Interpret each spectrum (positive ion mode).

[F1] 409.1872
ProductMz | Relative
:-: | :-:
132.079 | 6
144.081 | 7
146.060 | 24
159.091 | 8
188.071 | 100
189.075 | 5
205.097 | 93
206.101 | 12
Composition C22H25N4O4+; not identified further. Likely class: Indoles and derivatives. (p = 0.99). Observed at 2.1 min.

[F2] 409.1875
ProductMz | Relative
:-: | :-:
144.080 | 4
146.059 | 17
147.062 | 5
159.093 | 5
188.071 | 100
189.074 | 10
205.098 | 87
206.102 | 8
Composition C22H25N4O4+; not identified further. Likely class: Indoles and derivatives. (p = 0.99). Observed at 2.1 min.

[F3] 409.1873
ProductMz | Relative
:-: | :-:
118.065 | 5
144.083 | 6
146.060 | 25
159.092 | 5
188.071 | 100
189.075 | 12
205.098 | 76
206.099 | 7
Composition C22H25N4O4+; not identified further. Likely class: Indoles and derivatives. (p = 0.99). Observed at 2.1 min.

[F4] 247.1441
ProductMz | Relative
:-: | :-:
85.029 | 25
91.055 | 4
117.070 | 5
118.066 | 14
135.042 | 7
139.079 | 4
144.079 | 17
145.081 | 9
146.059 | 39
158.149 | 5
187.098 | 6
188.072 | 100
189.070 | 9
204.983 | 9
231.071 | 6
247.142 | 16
Composition C14H19N2O2+; not identified further. (p = 0.99). Observed at 2.2 min.

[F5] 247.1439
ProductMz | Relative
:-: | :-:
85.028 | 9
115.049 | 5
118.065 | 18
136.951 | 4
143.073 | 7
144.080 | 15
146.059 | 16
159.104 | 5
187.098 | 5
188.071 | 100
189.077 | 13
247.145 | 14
Composition C14H19N2O2+; not identified further. (p = 0.99). Observed at 2.2 min.

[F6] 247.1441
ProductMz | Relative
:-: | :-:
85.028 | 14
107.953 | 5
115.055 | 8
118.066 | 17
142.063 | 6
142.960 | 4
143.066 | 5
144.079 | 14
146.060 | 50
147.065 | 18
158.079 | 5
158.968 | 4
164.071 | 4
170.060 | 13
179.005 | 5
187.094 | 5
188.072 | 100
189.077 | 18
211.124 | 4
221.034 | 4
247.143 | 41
Composition C14H19N2O2+; not identified further. (p = 0.99). Observed at 2.2 min.

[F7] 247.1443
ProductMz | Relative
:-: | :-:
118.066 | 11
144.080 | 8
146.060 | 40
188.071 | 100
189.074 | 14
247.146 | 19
Composition C14H19N2O2+; not identified further. Likely class: Carboxylic acids and derivatives. (p = 1.00). Observed at 2.4 min.

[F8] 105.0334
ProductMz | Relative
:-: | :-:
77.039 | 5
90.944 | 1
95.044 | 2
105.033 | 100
Composition C7H5O+; not identified further. Possibly formed in the source. (p = 0.95). Observed at 2.4 min.

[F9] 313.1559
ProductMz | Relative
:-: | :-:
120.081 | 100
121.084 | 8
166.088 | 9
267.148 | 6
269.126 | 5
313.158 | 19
[M+H]+, C18H20N2O3, NC(Cc1ccccc1)C(O)=NC(Cc1ccccc1)C(=O)O, Phe-Phe [level 2]. Compound class: Organic acids and derivatives > Carboxylic acids and derivatives. Observed at 3.1 min.

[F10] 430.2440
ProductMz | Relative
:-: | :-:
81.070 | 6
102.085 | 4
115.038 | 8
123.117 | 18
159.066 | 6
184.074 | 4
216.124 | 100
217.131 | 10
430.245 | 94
C21H36NO8+; most likely C21H35NO8 as [M+H]+. No structure assigned. (p = 0.93). Observed at 3.4 min.
Possible structures for C21H35NO8 [M+H]+ (probability): COC(=O)CCC(=O)OCCN1C(C)(C)CC(OC(=O)CCC(=O)OC)CC1(C)C, p=0.52; something else, p=0.48

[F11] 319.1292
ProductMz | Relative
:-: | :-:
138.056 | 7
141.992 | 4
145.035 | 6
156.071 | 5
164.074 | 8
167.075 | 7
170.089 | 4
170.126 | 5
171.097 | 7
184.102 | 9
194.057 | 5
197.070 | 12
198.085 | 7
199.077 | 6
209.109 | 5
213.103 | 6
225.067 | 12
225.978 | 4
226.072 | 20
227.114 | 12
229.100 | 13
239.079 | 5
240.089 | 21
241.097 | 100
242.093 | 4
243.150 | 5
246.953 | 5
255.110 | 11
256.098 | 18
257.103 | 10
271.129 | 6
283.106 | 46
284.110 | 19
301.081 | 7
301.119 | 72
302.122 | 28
Composition C16H19N2O5+; not identified further. This ion alone may not settle the call. (p = 0.96). Observed at 3.5 min.

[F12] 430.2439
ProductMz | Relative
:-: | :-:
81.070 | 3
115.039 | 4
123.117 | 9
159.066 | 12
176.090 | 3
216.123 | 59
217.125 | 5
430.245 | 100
C21H36NO8+; most likely C21H35NO8 as [M+H]+. No structure assigned. Likely class: Carboxylic acids and derivatives. (p = 0.99). Observed at 3.5 min.
Possible structures for C21H35NO8 [M+H]+ (probability): COC(=O)CCC(=O)OCCN1C(C)(C)CC(OC(=O)CCC(=O)OC)CC1(C)C, p=0.55; something else, p=0.45

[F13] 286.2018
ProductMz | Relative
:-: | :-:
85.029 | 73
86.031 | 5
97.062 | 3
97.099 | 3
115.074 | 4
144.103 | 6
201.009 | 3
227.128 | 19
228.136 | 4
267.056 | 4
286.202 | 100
Lipid: CAR 8:1 (C15H27NO4, [M+H]+). Observed at 3.8 min.

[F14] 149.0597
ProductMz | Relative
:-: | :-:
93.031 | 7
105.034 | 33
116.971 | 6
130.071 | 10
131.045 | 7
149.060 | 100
C9H9O2+; most likely C9H8O2 as [M+H]+. No structure assigned. (p = 0.98). Observed at 3.9 min.
Possible structures for C9H8O2 [M+H]+ (probability): Cinnamic acid, O=C(O)C=Cc1ccccc1, p=0.47; Vinyl benzoate, C=COC(=O)c1ccccc1, p=0.08; something else, p=0.45

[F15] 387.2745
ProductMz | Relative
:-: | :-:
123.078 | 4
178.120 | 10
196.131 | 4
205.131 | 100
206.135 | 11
Composition C20H36N4NaO2+; not identified further. (p = 0.98). Observed at 3.9 min.

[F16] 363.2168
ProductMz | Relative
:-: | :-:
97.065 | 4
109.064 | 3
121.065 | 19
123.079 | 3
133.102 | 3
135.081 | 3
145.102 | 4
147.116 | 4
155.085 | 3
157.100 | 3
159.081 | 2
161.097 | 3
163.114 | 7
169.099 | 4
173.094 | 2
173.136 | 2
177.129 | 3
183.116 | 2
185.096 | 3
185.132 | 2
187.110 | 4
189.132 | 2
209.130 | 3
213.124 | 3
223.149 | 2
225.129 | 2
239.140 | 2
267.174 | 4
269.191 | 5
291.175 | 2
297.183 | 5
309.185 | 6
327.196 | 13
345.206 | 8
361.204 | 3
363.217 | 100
Tentative: Hydrocortisone (C21H30O5, [M+H]+), C(O)C(=O)C1(O)CCC2C3CCC4=CC(=O)CCC4(C)C3C(O)CC21C, or a close isomer. Compound class: Lipids and lipid-like molecules > Steroids and steroid derivatives. Observed at 4.5 min.

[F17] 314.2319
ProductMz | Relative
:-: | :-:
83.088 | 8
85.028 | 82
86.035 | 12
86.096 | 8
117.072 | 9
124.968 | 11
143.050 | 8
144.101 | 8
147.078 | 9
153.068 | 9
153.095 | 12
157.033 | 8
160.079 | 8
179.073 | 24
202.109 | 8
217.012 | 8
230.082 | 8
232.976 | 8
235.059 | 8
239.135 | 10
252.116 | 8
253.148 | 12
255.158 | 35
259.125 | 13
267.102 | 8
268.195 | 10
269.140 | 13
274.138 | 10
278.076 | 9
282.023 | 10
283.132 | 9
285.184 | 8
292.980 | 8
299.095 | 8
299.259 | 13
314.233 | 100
acylcarnitine; CAR 10:1; C17H31NO4; [M+H]+. Observed at 5.0 min.

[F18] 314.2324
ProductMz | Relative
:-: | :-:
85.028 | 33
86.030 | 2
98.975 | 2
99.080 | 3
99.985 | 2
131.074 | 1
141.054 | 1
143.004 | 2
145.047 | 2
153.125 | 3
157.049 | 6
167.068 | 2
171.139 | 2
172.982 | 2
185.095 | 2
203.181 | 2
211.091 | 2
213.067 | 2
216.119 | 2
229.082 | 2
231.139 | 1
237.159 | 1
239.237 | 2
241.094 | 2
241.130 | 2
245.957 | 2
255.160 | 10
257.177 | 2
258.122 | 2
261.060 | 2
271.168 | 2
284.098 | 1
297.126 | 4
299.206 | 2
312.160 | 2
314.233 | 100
Composition C17H32NO4+; not identified further. Likely class: Fatty Acyls. (p = 0.98). Observed at 5.0 min.

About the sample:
Source: Homo sapiens
Mass spectrometer: maXis 4G
Preparation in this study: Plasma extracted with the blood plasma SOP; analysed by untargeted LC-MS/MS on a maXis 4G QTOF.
Material: blood plasma
Clinical group: healthy
Study: Nobel twin study blood plasma
Keywords: blood, serum, twins, NAFLD, Cirrhosis
